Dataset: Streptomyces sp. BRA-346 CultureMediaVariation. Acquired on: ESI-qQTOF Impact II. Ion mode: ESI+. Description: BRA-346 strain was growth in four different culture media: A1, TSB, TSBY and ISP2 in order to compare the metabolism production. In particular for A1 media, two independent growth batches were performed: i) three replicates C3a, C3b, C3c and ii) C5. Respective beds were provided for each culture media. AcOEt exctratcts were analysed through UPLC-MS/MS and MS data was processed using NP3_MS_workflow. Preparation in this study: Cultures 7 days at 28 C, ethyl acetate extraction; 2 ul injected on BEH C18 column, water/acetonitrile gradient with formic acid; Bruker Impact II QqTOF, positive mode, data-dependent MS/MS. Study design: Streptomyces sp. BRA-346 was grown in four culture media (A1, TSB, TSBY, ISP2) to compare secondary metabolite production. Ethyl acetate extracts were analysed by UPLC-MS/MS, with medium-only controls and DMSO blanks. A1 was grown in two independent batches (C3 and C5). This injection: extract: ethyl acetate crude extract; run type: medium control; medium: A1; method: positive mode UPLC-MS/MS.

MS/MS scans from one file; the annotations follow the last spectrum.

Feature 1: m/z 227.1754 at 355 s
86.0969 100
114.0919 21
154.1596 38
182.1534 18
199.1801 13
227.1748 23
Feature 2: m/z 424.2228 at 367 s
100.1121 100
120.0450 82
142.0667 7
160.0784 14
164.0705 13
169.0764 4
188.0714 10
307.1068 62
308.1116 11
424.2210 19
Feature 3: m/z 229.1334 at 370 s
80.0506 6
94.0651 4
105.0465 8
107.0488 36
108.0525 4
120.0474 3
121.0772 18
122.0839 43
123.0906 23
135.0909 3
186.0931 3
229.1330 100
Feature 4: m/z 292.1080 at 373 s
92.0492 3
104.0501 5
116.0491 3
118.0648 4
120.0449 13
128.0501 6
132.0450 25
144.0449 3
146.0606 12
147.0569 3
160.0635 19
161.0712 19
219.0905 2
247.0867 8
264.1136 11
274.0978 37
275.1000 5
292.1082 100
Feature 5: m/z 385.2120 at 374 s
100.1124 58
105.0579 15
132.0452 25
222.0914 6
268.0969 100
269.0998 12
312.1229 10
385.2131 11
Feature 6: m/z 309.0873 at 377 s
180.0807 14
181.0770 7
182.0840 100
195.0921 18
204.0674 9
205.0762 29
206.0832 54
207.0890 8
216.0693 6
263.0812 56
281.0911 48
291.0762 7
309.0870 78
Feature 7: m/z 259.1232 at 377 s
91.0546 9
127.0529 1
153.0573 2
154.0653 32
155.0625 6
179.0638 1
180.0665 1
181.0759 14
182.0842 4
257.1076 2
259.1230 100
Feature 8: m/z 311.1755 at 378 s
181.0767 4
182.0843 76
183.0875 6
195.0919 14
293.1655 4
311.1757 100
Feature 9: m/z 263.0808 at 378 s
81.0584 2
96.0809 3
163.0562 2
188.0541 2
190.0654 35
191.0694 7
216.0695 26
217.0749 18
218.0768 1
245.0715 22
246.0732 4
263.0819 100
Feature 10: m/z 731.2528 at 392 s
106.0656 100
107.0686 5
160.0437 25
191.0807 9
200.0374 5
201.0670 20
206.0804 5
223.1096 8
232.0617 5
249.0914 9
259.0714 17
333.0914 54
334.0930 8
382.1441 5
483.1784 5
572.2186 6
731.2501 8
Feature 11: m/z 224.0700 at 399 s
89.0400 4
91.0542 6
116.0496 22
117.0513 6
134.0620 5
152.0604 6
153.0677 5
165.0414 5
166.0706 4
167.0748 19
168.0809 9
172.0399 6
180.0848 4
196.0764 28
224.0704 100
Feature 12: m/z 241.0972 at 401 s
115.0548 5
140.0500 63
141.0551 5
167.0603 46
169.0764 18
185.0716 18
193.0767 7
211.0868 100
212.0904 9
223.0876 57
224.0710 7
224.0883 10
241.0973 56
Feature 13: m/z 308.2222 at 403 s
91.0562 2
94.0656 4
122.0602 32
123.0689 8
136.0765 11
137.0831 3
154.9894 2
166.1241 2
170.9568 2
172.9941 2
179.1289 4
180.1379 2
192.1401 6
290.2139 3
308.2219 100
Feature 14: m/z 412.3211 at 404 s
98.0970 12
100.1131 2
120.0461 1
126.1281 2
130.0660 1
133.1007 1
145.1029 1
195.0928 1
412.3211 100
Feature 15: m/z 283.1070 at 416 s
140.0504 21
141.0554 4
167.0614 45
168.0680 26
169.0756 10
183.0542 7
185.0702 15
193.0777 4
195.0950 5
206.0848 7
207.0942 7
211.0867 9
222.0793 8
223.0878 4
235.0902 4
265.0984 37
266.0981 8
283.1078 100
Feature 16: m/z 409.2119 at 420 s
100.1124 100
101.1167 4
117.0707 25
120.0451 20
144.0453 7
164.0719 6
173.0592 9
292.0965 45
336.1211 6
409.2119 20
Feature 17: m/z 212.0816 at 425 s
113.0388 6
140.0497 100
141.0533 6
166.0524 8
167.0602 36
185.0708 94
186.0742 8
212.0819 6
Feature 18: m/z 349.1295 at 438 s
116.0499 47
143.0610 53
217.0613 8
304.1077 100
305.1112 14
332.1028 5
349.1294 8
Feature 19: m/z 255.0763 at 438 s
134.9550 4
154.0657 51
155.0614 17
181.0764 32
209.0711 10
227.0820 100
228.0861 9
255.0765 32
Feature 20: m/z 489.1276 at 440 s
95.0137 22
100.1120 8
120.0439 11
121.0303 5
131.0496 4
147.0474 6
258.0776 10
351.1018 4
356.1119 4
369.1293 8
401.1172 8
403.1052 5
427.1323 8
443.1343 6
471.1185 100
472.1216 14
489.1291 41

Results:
1 (227.1754): The ion is C12H23N2O2+. Likely class: Carboxylic acids and derivatives.
Annotated peaks: 86.0969: C5H12N+; 114.0919: C6H12NO+; 154.1596: C10H20N+; 199.1801: C11H23N2O+; 227.1748: C12H23N2O2+ (precursor)
2 (424.2228): Ion C24H30N3O4+, likely [M+H]+ of C24H29N3O4; structure open. Likely class: Benzene and substituted derivatives. Confidence 0.99.
Annotated peaks: 100.1121: C6H14N+; 120.0450: C7H6NO+; 164.0705: C9H10NO2+; 169.0764: C11H9N2+; 188.0714: C11H10NO2+; 424.2210: C24H30N3O4+ (precursor)
3 (229.1334): Ion C14H17N2O+, likely [M+H]+ of C14H16N2O; structure open. Confidence 0.98.
Annotated peaks: 80.0506: C5H6N+; 94.0651: C6H8N+; 107.0488: C7H7O+; 121.0772: C7H9N2+; 122.0839: C7H10N2+•; 229.1330: C14H17N2O+ (precursor)
4 (292.1080): Ion C17H14N3O2+, likely [M+H]+ of C17H13N3O2; structure open. Likely class: Diazanaphthalenes. Confidence 0.99.
Annotated peaks: 92.0492: C6H6N+; 104.0501: C7H6N+; 116.0491: C8H6N+; 118.0648: C8H8N+; 120.0449: C7H6NO+; 128.0501: C9H6N+; 132.0450: C8H6NO+; 144.0449: C9H6NO+; 146.0606: C9H8NO+; 160.0635: C9H8N2O+•; 161.0712: C9H9N2O+; 247.0867: C16H11N2O+; 264.1136: C16H14N3O+; 274.0978: C17H12N3O+; 292.1082: C17H14N3O2+ (precursor)
Candidates for C17H13N3O2 [M+H]+, with the chance of each: O=C1Nc2ccccc2C1Cc1nc2ccccc2c(=O)[nH]1 (in silico) 0.13; O=c1c2ccccc2nc2n1C1Nc3ccccc3C1(O)C2 0.08; not listed 0.79
5 (385.2120): The ion is C22H29N2O4+. Likely class: Benzene and substituted derivatives.
Annotated peaks: 100.1124: C6H14N+; 105.0579: C7H7N+•; 132.0452: C8H6NO+; 222.0914: C15H12NO+; 268.0969: C16H14NO3+; 312.1229: C18H18NO4+; 385.2131: C22H29N2O4+ (precursor)
6 (309.0873): Ion C17H13N2O4+, likely [M+H]+ of C17H12N2O4; structure open. Confidence 0.90.
Annotated peaks: 180.0807: C13H10N+; 181.0770: C12H9N2+; 182.0840: C12H10N2+•; 195.0921: C13H11N2+; 204.0674: C11H10NO3+; 205.0762: C14H9N2+; 263.0812: C16H11N2O2+; 291.0762: C17H11N2O3+; 309.0870: C17H13N2O4+ (precursor)
Candidates for C17H12N2O4 [M+H]+, with the chance of each: Flazin, O=C(O)c1cc2c([nH]c3ccccc32)c(-c2ccc(CO)o2)n1 0.47; not listed 0.53
7 (259.1232): Ion C18H15N2+, likely [M+H]+ of C18H14N2; structure open. Confidence 1.00.
Annotated peaks: 91.0546: C7H7+; 154.0653: C11H8N+; 181.0759: C12H9N2+; 182.0842: C12H10N2+•; 259.1230: C18H15N2+ (precursor)
Candidates for C18H14N2 [M+H]+, with the chance of each: 1-benzyl-9H-pyrido[3,4-b]indole, c1ccc(Cc2nccc3c2[nH]c2ccccc23)cc1 0.25; Marinoquinoline C, c1ccc(Cc2nc3ccccc3c3cc[nH]c23)cc1 0.08; not listed 0.67
8 (311.1755): Ion C19H23N2O2+, likely [M+H]+ of C19H22N2O2; structure open.
Annotated peaks: 181.0767: C12H9N2+; 182.0843: C12H10N2+•; 195.0919: C13H11N2+; 293.1655: C19H21N2O+; 311.1757: C19H23N2O2+ (precursor)
Candidates for C19H22N2O2 [M+H]+, with the chance of each: O=C(O)CCCCCCCc1nccc2c1[nH]c1ccccc12 (in silico) 0.17; not listed 0.83
9 (263.0808): Ion C16H11N2O2+, likely [M+H]+ of C16H10N2O2; structure open. Confidence 0.94.
Annotated peaks: 190.0654: C14H8N+; 216.0695: C15H8N2+•; 245.0715: C16H9N2O+; 263.0819: C16H11N2O2+ (precursor)
Candidates for C16H10N2O2 [M+H]+, with the chance of each: 5,8-dihydroquinolino[3,4-c]quinoline-6,7-dione, O=c1[nH]c2ccccc2c2c1c(=O)[nH]c1ccccc12 0.13; 6H-indolo[2,3-b]quinoline-4-carboxylic acid, O=C(O)c1cccc2cc3c(nc12)[nH]c1ccccc13 0.08; 5H-indolo[3,2-b]quinoline-11-carboxylic acid, O=C(O)c1c2nc3ccccc3c-2[nH]c2ccccc12 0.06; not listed 0.73
10 (731.2528): Ion C33H43N6O9S2+, likely [M+H]+ of C33H42N6O9S2; structure open. Likely class: Carboxylic acids and derivatives.
Annotated peaks: 106.0656: C7H8N+; 160.0437: C6H10NO2S+; 223.1096: C11H15N2O3+; 731.2501: C33H43N6O9S2+ (precursor)
Candidates for C33H42N6O9S2 [M+H]+, with the chance of each: COC(=O)C(NC(=O)C(NC(=O)C(NC(=O)C(N)c1ccccc1)C1NC(C(=O)O)C(C)(C)S1)c1ccccc1)C1NC(C(=O)O)C(C)(C)S1 (in silico) 0.15; not listed 0.85
11 (224.0700): The ion is C14H10NO2+. Confidence 0.94.
Annotated peaks: 116.0496: C8H6N+; 172.0399: C10H6NO2+; 196.0764: C13H10NO+; 224.0704: C14H10NO2+ (precursor)
12 (241.0972): Ion C14H13N2O2+, likely [M+H]+ of C14H12N2O2; structure open.
Annotated peaks: 115.0548: C9H7+; 140.0500: C10H6N+; 167.0603: C11H7N2+; 169.0764: C11H9N2+; 185.0716: C11H9N2O+; 193.0767: C13H9N2+; 211.0868: C13H11N2O+; 223.0876: C14H11N2O+; 224.0710: C14H10NO2+; 241.0973: C14H13N2O2+ (precursor)
Candidates for C14H12N2O2 [M+H]+, with the chance of each: 3-hydroxy-1-(9H-pyrido[3,4-b]indol-1-yl)propan-1-one, O=C(CCO)c1nccc2c1[nH]c1ccccc12 (in silico) 0.19; not listed 0.81
13 (308.2222): Ion C18H30NO3+, likely [M+H]+ of C18H29NO3; structure open. Likely class: Pyridines and derivatives. Confidence 0.98.
Annotated peaks: 94.0656: C6H8N+; 122.0602: C7H8NO+; 123.0689: C7H9NO+•; 136.0765: C8H10NO+; 166.1241: C10H16NO+; 180.1379: C11H18NO+; 290.2139: C18H28NO2+; 308.2219: C18H30NO3+ (precursor)
Candidates for C18H29NO3 [M+H]+, with the chance of each: 1-hydroxy-12-(5-hydroxy-6-methylpyridin-2-yl)dodecan-6-one, Cc1nc(CCCCCCC(=O)CCCCCO)ccc1O 0.25; Cc1ccc(O)c(CCCCCCCCCCCC(=O)O)n1 (in silico) 0.05; not listed 0.70
14 (412.3211): The ion is C27H42NO2+. Confidence 1.00.
Annotated peaks: 98.0970: C6H12N+; 100.1131: C6H14N+; 126.1281: C8H16N+; 130.0660: C9H8N+; 133.1007: C10H13+; 412.3211: C27H42NO2+ (precursor)
15 (283.1070): Ion C16H15N2O3+, likely [M+H]+ of C16H14N2O3; structure open. Likely class: Harmala alkaloids. Confidence 0.98.
Annotated peaks: 140.0504: C10H6N+; 167.0614: C11H7N2+; 168.0680: C11H8N2+•; 169.0756: C11H9N2+; 193.0777: C13H9N2+; 206.0848: C14H10N2+•; 211.0867: C13H11N2O+; 222.0793: C14H10N2O+•; 223.0878: C14H11N2O+; 265.0984: C16H13N2O2+; 283.1078: C16H15N2O3+ (precursor)
16 (409.2119): Ion C24H29N2O4+, likely [M+H]+ of C24H28N2O4; structure open. Confidence 0.99.
Annotated peaks: 100.1124: C6H14N+; 117.0707: C9H9+; 120.0451: C7H6NO+; 144.0453: C9H6NO+; 164.0719: C9H10NO2+; 292.0965: C18H14NO3+; 409.2119: C24H29N2O4+ (precursor)
17 (212.0816): Ion C12H10N3O+, likely [M+H]+ of C12H9N3O; structure open.
Annotated peaks: 113.0388: C9H5+; 140.0497: C10H6N+; 167.0602: C11H7N2+; 185.0708: C11H9N2O+; 212.0819: C12H10N3O+ (precursor)
Candidates for C12H9N3O [M+H]+, with the chance of each: 9H-Pyrido[3,4-b]indole-1-carboxamide, NC(=O)c1nccc2c1[nH]c1ccccc12 0.32; 9H-pyrido[3,4-b]indole-3-carboxamide, NC(=O)c1cc2c(cn1)[nH]c1ccccc12 0.11; 1H-indeno[1,2-b]pyrazine-2-carboxamide, NC(=O)c1cnc2c3ccccc3cc-2[nH]1 0.05; not listed 0.52
18 (349.1295): Ion C19H17N4O3+, likely [M+H]+ of C19H16N4O3; structure open. Confidence 0.98.
Annotated peaks: 116.0499: C8H6N+; 143.0610: C9H7N2+; 217.0613: C11H9N2O3+; 304.1077: C18H14N3O2+; 332.1028: C19H14N3O3+; 349.1294: C19H17N4O3+ (precursor)
19 (255.0763): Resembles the [M+H]+ spectrum of 11-Hydroxycanthin-6-one (O=c1cccc2c1c1cc[nH]c3ccc(=O)n2c31, m/z 237.0659); the precursor differs by +H2O. (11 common, 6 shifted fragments) That gives C14H11N2O3+. Reads as water added: a hydrated form, or a less dehydrated ion of the same compound. The scaffold is a hypothesis.
Annotated peaks: 154.0657: C11H8N+; 155.0614: C10H7N2+; 181.0764: C12H9N2+; 209.0711: C13H9N2O+; 227.0820: C13H11N2O2+; 255.0765: C14H11N2O3+ (precursor)
20 (489.1276): Formula only (level 4): ion C23H18FN8O2S+; adduct uncertain.
Annotated peaks: 95.0137: C5H3O2+; 120.0439: C7H6NO+; 131.0496: C9H7O+; 427.1323: C23H16FN6O2+; 471.1185: C23H16FN8OS+; 489.1291: C23H18FN8O2S+ (precursor)
